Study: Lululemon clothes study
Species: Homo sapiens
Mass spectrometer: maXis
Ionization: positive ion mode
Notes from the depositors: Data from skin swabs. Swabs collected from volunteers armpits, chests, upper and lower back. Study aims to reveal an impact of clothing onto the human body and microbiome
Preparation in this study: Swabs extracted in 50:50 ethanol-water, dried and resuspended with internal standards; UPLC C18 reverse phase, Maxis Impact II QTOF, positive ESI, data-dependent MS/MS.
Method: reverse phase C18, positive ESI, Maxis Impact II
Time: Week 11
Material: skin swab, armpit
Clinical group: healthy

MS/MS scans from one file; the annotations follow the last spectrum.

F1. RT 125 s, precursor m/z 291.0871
123.0441 53 = C7H7O2+ | 124.0465 4 | 139.0395 100 = C7H7O3+ | 140.0424 19 | 147.0443 14 = C9H7O2+ | 151.0391 3 = C8H7O3+ | 153.0585 5 | 161.0594 11 = C10H9O2+ | 165.0548 35 = C9H9O3+ | 166.0609 3 |
169.0488 3 = C8H9O4+ | 181.0515 4 = C9H9O4+ | 189.0541 4 = C11H9O3+ | 207.0648 13 = C11H11O4+ | 249.0726 3 | 273.0793 8 | 291.0871 87 = C15H15O6+ (precursor)
F2. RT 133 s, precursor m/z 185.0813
85.0708 2 | 107.0865 3 = C8H11+ | 110.0379 4 | 111.0399 3 | 113.0975 3 = C7H13O+ | 125.0599 6 = C7H9O2+ | 130.0111 2 | 130.0883 4 | 133.0694 2 | 141.0657 3 |
151.0754 5 | 153.0557 26 = C8H9O3+ | 154.0408 3 | 154.0595 5 | 155.0676 4 | 155.1427 3 | 166.0588 3 | 167.0704 2 = C9H11O3+ | 167.1061 3 | 169.0837 8 |
170.0569 8 | 185.0808 100 = C9H13O4+ (precursor)
F3. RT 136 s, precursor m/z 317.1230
91.0390 6 = C3H7O3+ | 102.0900 5 | 133.0462 7 | 178.0605 6 | 182.0565 26 | 185.0811 17 = C9H13O4+ | 194.0566 31 | 195.0632 7 = C10H11O4+ | 197.0815 33 = C10H13O4+ | 198.0835 6 |
209.0813 100 = C11H13O4+ | 209.1129 5 | 219.1007 6 = C13H15O3+ | 221.0796 10 = C12H13O4+ | 227.0921 37 = C11H15O5+ | 235.0971 14 = C13H15O4+ | 251.0936 14 = C13H15O5+ | 263.0930 24 = C14H15O5+ | 281.1013 38 = C14H17O6+ | 282.1077 10 |
299.1131 19 = C14H19O7+ | 317.1214 9 = C14H21O8+ (precursor)
F4. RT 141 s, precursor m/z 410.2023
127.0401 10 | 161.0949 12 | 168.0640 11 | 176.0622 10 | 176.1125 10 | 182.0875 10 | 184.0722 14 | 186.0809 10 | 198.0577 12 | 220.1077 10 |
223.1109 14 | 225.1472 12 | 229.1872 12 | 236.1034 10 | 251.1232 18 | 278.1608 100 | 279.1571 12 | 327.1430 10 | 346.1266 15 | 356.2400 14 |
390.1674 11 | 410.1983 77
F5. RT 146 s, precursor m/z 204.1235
89.0449 6 | 95.0861 8 = C7H11+ | 101.0191 8 | 109.0634 5 = C7H9O+ | 110.0765 8 | 113.0486 4 | 123.0815 23 = C8H11O+ | 124.8429 5 | 141.0725 6 | 141.0890 8 |
142.0961 9 | 151.0750 11 = C9H11O2+ | 159.1001 5 = C8H15O3+ | 160.1253 5 | 169.0865 14 = C9H13O3+ | 170.0912 5 | 171.0978 5 | 178.1156 6 | 186.8310 7 | 187.0970 100 = C9H15O4+ |
188.1058 6 | 204.1247 21 = C9H18NO4+ (precursor)
F6. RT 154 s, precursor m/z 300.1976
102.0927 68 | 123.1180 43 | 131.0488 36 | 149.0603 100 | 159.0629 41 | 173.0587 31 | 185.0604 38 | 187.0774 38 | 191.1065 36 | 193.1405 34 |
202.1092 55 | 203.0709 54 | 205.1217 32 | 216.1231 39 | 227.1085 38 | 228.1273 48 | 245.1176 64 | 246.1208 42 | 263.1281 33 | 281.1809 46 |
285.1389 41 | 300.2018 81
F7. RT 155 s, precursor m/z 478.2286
97.0283 37 = C5H5O2+ | 115.0408 32 = C5H7O3+ | 116.0478 23 | 133.0521 100 | 144.8325 22 | 149.0611 55 = C9H9O2+ | 149.0988 51 | 191.1044 31 | 209.1221 24 | 245.1228 22 |
249.0260 21 = C8H9O9+ | 250.0847 28 = C16H12NO2+ | 257.1178 24 = C16H17O3+ | 259.0783 27 | 261.1475 23 = C16H21O3+ | 263.1311 38 | 275.1277 33 | 295.1009 43 = C11H19O9+ | 299.1449 23 | 323.1500 22 |
329.1651 28 | 414.1509 23
F8. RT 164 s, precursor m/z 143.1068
85.0672 22 | 97.1017 20 = C7H13+ | 101.0955 22 = C6H13O+ | 107.0866 14 = C8H11+ | 110.9750 13 | 114.0931 22 | 124.9746 5 | 125.0637 19 | 125.0962 100 = C8H13O+ | 143.1077 31 = C8H15O2+ (precursor)
F9. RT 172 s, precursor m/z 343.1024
97.0283 7 = C5H5O2+ | 99.0455 4 = C5H7O2+ | 123.0798 3 | 140.0521 4 | 145.0480 4 = C6H9O4+ | 163.0735 4 = C10H11O2+ | 181.0501 100 = C9H9O4+ | 182.0537 16 | 199.0595 11 = C9H11O5+ | 325.0917 9 = C15H17O8+ |
326.0970 3 | 343.1031 17 = C15H19O9+ (precursor)
F10. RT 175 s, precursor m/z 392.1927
167.0701 7 = C9H11O3+ | 172.0618 5 | 260.1505 100 = C13H18N5O+ | 261.1522 18 | 361.1673 3 | 392.1925 44 = C18H26N5O5+ (precursor)
F11. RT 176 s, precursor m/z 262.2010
109.1007 8 = C8H13+ | 125.0991 7 | 127.1122 16 = C8H15O+ | 128.1159 6 | 149.1321 5 = C11H17+ | 151.1116 6 = C10H15O+ | 167.1409 6 | 169.1214 6 = C10H17O2+ | 173.1329 7 = C13H17+ | 191.1433 8 = C13H19O+ |
192.1480 7 | 209.1284 6 | 209.1534 26 = C13H21O2+ | 227.1301 20 | 227.1646 100 = C13H23O3+ | 227.2020 5 | 228.1666 21 | 245.0606 4 | 245.1399 11 | 246.1382 9 |
260.1857 4 | 262.1991 8 = C13H28NO4+ (precursor)
F12. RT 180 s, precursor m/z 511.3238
181.0498 23 = C9H9O4+ | 199.0593 7 | 267.1568 100 | 268.1595 14 | 343.1032 6
F13. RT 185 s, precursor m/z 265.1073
97.0674 10 | 111.0838 11 | 115.0798 9 | 167.0696 14 = C9H11O3+ | 171.0510 10 | 173.0597 28 = C11H9O2+ | 174.0600 9 | 189.9306 10 | 190.0587 19 | 191.1044 11 |
203.0685 16 = C12H11O3+ | 205.0851 100 = C12H13O3+ | 206.0894 17 | 207.0972 14 | 209.1157 14 = C12H17O3+ | 217.0862 27 = C13H13O3+ | 219.1009 13 = C13H15O3+ | 230.1434 9 | 235.0974 12 = C13H15O4+ | 247.1361 11 |
249.1432 12 | 249.1896 10
F14. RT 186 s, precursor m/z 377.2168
97.1017 4 = C7H13+ | 125.0970 13 = C8H13O+ | 171.1016 18 = C9H15O3+ | 189.1123 100 = C9H17O4+ | 190.1175 11 | 248.1389 16
F15. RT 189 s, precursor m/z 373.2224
81.0723 3 | 85.0266 4 | 101.0609 3 | 109.0801 4 | 109.1017 12 = C8H13+ | 111.0731 4 | 119.0867 9 = C9H11+ | 125.0945 4 = C8H13O+ | 135.1157 14 = C10H15+ | 145.0479 5 = C6H9O4+ |
151.1525 4 | 175.1484 8 = C13H19+ | 179.0710 5 = C10H11O3+ | 193.1577 14 = C13H21O+ | 209.1546 16 = C13H21O2+ | 211.1697 100 = C13H23O2+ | 212.1707 8 | 215.1279 3 | 249.1582 3 | 267.1670 4 |
353.1613 3 | 373.2194 4 = C19H33O7+ (precursor)
F16. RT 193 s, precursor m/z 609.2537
115.0389 12 = C5H7O3+ | 199.0782 9 | 213.0854 7 | 223.0738 14 = C15H11O2+ | 235.0746 8 = C16H11O2+ | 237.0917 11 = C16H13O2+ | 238.0953 14 | 247.0790 11 = C10H15O7+ | 251.1070 16 = C17H15O2+ | 259.0800 9 = C11H15O7+ |
279.1379 28 = C19H19O2+ | 280.1392 10 | 295.1043 11 = C11H19O9+ | 297.1490 100 = C19H21O3+ | 298.1482 17 | 315.1578 14 = C19H23O4+ | 316.1639 11 | 321.1465 10 = C21H21O3+ | 339.1567 9 = C21H23O4+ | 345.1498 10 |
363.1593 14 | 381.1714 9
F17. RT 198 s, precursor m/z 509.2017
99.0574 4 | 123.0451 3 | 140.0495 4 | 143.1024 4 | 155.0708 5 = C8H11O3+ | 181.0502 100 = C9H9O4+ | 182.0527 12 | 199.0616 11 = C9H11O5+ | 199.1466 3 | 200.0666 7 |
209.1474 4 | 283.0974 4 = C17H15O4+ | 284.1438 4 | 297.1644 9 = C23H21+ | 299.1528 5 | 308.2190 4 | 325.0877 15 | 339.1594 3 | 343.1011 23 = C15H19O9+ | 344.1070 5 |
481.1924 4 | 507.2597 5
F18. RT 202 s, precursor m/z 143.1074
81.0705 10 = C6H9+ | 83.0513 21 | 83.0860 14 = C6H11+ | 85.0652 14 = C5H9O+ | 86.0082 13 | 97.1027 32 = C7H13+ | 125.0965 100 = C8H13O+ | 126.0811 17 | 126.0990 12 | 143.1073 81 = C8H15O2+ (precursor)
F19. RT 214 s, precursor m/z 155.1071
85.0297 8 = C4H5O2+ | 91.0537 2 = C7H7+ | 93.0710 6 = C7H9+ | 95.0852 21 = C7H11+ | 95.1133 3 | 96.0887 3 | 97.0792 2 | 97.1017 2 = C7H13+ | 99.0454 3 = C5H7O2+ | 99.0789 6 = C6H11O+ |
100.0854 2 | 101.0605 3 = C5H9O2+ | 109.1015 25 = C8H13+ | 110.1053 7 | 113.0593 5 = C6H9O2+ | 113.0952 3 = C7H13O+ | 119.0844 10 = C9H11+ | 120.0901 3 | 127.1139 5 | 137.0962 21 = C9H13O+ |
138.1011 4 | 155.1063 100 = C9H15O2+ (precursor)
F20. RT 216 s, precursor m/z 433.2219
97.0282 7 = C5H5O2+ | 107.0498 20 = C7H7O+ | 127.0773 9 | 131.0489 21 = C9H7O+ | 133.0484 8 = C5H9O4+ | 133.0647 8 = C9H9O+ | 155.1028 6 | 173.0927 9 | 174.0962 7 | 187.1108 12 = C13H15O+ |
203.0695 18 = C12H11O3+ | 214.1288 7 | 238.1331 6 | 307.1698 100 = C21H23O2+ | 308.1720 20 | 319.1631 6 | 333.1836 8 = C23H25O2+ | 349.1802 27 = C23H25O3+ | 350.1844 11 | 361.1801 21 = C24H25O3+ |
379.1888 11 = C24H27O4+ | 431.3382 6
F21. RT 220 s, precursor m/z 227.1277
95.0848 6 = C7H11+ | 97.0300 4 = C5H5O2+ | 99.0432 14 = C5H7O2+ | 99.0809 4 = C6H11O+ | 100.0506 5 | 109.1008 6 = C8H13+ | 121.1032 4 | 125.0276 5 | 127.1115 7 = C8H15O+ | 135.1111 5 |
145.0993 8 | 149.1441 5 | 163.1109 17 = C11H15O+ | 165.0924 5 = C10H13O2+ | 178.0651 6 | 183.1096 6 | 209.1190 10 = C12H17O3+ | 209.1523 9 | 211.0953 6 = C11H15O4+ | 211.1406 5 |
215.0751 5 | 227.1276 100 = C12H19O4+ (precursor)
F22. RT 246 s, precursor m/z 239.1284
99.0827 5 | 105.0343 17 = C7H5O+ | 117.0914 26 = C6H13O2+ | 163.0762 100 = C10H11O2+ | 164.0810 8 | 239.1305 8 = C13H19O4+ (precursor)
F23. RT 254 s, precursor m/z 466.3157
133.0966 15 | 158.0813 11 = C7H12NO3+ | 189.1135 11 | 199.1336 11 | 199.1562 9 | 209.1338 27 = C16H17+ | 215.1443 12 | 225.1622 11 = C17H21+ | 227.1396 21 | 235.1490 12 |
245.1342 9 | 309.2540 9 | 319.2383 23 | 337.2525 40 = C24H33O+ | 338.2539 21 = C16H36NO6+ | 412.2864 100 = C26H38NO3+ | 413.2870 37 | 414.2883 15 | 430.2921 55 = C26H40NO4+ | 431.2976 20 |
448.3039 26 = C26H42NO5+ | 466.3198 16 = C26H44NO6+ (precursor)
F24. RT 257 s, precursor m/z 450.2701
97.0635 5 = C6H9O+ | 97.1008 9 = C7H13+ | 125.0961 7 = C8H13O+ | 171.1033 10 = C9H15O3+ | 180.0773 6 | 189.1124 7 = C9H17O4+ | 193.1167 10 | 225.1736 7 | 227.0572 6 | 227.1272 37 = C12H19O4+ |
228.1302 11 | 245.1387 100 = C12H21O5+ | 246.1448 15 | 314.1767 6 | 351.2231 8 | 397.2218 12 = C21H33O7+ | 413.2777 5 | 414.3065 8 | 415.2315 61 = C21H35O8+ | 416.2330 23 |
433.2481 7 = C21H37O9+ | 448.2468 7
F25. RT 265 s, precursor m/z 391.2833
105.0689 15 = C8H9+ | 119.0725 9 | 145.1055 13 | 159.1139 19 | 173.1305 20 = C13H17+ | 181.1264 11 | 193.1235 11 = C12H17O2+ | 199.1448 9 | 213.1670 16 | 221.1534 9 = C14H21O2+ |
235.1706 14 = C15H23O2+ | 241.1986 9 | 319.2502 17 | 337.2506 18 = C24H33O+ | 355.2649 76 = C24H35O2+ | 356.2661 34 | 371.2516 10 | 373.2731 100 = C24H37O3+ | 374.2753 32 | 375.2769 18 |
389.2153 12 | 391.2833 95 = C24H39O4+ (precursor)

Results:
F1 (291.0871): C15H14O6, [M+H]+: epicatechin or an isomer (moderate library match). Oc1cc(O)c2c(c1)OC(c1ccc(O)c(O)c1)C(O)C2 Could also be 3`,4,4`,5,7-Pentahydroxyflavan (Oc1cc(O)c2c(c1)OC(c1ccc(O)c(O)c1)CC2O).
F2 (185.0813): The ion is C9H13O4+. Possibly formed in the source.
F3 (317.1230): The ion is C14H21O8+. Possibly formed in the source.
F4 (410.2023): Unassigned.
F5 (204.1235): C9H18NO4+; most likely C9H14O4 as [M+NH4]+. No structure assigned.
Ranked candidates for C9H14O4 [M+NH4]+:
  5-(2-Methylpropyl)tetrahydro-2-oxo-3-furancarboxylic acid, CC(C)CC1CC(C(=O)O)C(=O)O1 (12%)
  5-Butyltetrahydro-2-oxo-3-furancarboxylic acid, CCCCC1CC(C(=O)O)C(=O)O1 (5%)
  3-(Carboxymethyl)-2,2-dimethylcyclobutanecarboxylic acid, CC1(C)C(CC(=O)O)CC1C(=O)O (3%)
  4-butyl-5-oxooxolane-2-carboxylic acid, CCCCC1CC(C(=O)O)OC1=O (3%)
  not listed (77%)
F6 (300.1976): No confident match or formula.
F7 (478.2286): The ion is C21H36NO11+.
F8 (143.1068): C8H15O2+; most likely C8H14O2 as [M+H]+. No structure assigned.
Ranked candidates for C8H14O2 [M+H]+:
  gamma-Octanolactone, CCCCC1CCC(=O)O1 (6%)
  3-methylheptane-2,6-dione, CC(=O)CCC(C)C(C)=O (6%)
  not listed (88%)
F9 (343.1024): The ion is C15H19O9+.
F10 (392.1927): C18H26N5O5+; most likely C18H25N5O5 as [M+H]+. No structure assigned. Likely class: Purine nucleosides.
Ranked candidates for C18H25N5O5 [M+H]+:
  CCCCCC(O)c1cnc2c3ncn(C4OC(CO)C(O)C4O)c3ncn12 (in silico) (19%)
  CCCCCC(O)C#Cc1nc(N)c2ncn(C3OC(CO)C(O)C3O)c2n1 (12%)
  not listed (69%)
F11 (262.2010): C13H28NO4+; most likely C13H24O4 as [M+NH4]+. No structure assigned.
F12 (511.3238): The ion is C26H48NaO8+.
F13 (265.1073): The ion is C14H17O5+.
F14 (377.2168): The ion is C18H33O8+. Likely class: Fatty Acyls.
F15 (373.2224): C19H33O7+; most likely C19H32O7 as [M+H]+. No structure assigned.
F16 (609.2537): C30H41O13+; most likely C30H40O13 as [M+H]+. No structure assigned.
F17 (509.2017): C25H33O11+; most likely C25H32O11 as [M+H]+. No structure assigned.
F18 (143.1074): C8H15O2+; most likely C8H14O2 as [M+H]+. No structure assigned.
Ranked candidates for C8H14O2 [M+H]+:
  gamma-Octanolactone, CCCCC1CCC(=O)O1 (21%)
  CCCC1CCCC(=O)O1 (14%)
  not listed (65%)
F19 (155.1071): The ion is C9H15O2+.
F20 (433.2219): C24H33O7+; most likely C24H32O7 as [M+H]+. No structure assigned.
F21 (227.1277): The ion is C12H19O4+.
F22 (239.1284): C13H19O4+; most likely C13H18O4 as [M+H]+. No structure assigned.
Ranked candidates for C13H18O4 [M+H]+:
  1-(2-hydroxypropoxy)propan-2-yl benzoate, CC(O)COCC(C)OC(=O)c1ccccc1 (30%)
  3-(3-hydroxypropoxy)propyl benzoate, O=C(OCCCOCCCO)c1ccccc1 (12%)
  2-(2-hydroxypropoxy)propyl benzoate, CC(O)COC(C)COC(=O)c1ccccc1 (6%)
  1-(1-hydroxypropan-2-yloxy)propan-2-yl benzoate, CC(CO)OCC(C)OC(=O)c1ccccc1 (6%)
  2-(1-hydroxypropan-2-yloxy)propyl benzoate, CC(CO)OC(C)COC(=O)c1ccccc1 (3%)
  not listed (43%)
F23 (466.3157): C26H43NO6, [M+H]+: glycocholic acid or an isomer (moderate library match). CC(CCC(=O)NCC(=O)O)C1CCC2C3C(O)CC4CC(O)CCC4(C)C3CC(O)C12C
F24 (450.2701): The ion is C21H40NO9+. Likely class: Glycerolipids.
F25 (391.2833): The ion is C24H39O4+. Likely class: Steroids and steroid derivatives.
